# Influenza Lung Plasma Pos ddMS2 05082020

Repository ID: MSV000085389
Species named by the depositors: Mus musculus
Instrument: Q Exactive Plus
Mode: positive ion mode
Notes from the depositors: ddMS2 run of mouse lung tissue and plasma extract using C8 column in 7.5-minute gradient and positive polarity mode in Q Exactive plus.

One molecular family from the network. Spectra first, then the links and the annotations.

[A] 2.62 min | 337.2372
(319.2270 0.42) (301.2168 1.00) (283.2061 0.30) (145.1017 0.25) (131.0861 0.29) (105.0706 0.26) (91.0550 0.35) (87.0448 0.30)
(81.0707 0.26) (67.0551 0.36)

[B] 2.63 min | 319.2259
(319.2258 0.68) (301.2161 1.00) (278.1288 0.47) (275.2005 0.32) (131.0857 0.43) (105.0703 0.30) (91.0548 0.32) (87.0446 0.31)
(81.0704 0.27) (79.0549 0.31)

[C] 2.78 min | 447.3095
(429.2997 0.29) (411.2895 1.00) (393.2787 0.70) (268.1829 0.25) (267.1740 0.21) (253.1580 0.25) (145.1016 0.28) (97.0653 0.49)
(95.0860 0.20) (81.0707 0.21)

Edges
A - B: 18.0113 (+H2O)
C - A: 110.0722 (+C7H10O)

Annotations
B: Losses: H2O (water) to 301.2161. [M+H-H2O]+, C20H32O4, CCCCCC(O)C=CC1=C(CCCCCCC(=O)O)C(=O)CC1, PGB1 [level 2]
A: Peaks explained: 301.2168 C20H29O2+, 67.0551 C5H7+. Composition C20H33O4+; not identified further. Confidence 1.00.
C: Composition C27H43O5+; not identified further. Likely class: Steroids and steroid derivatives.
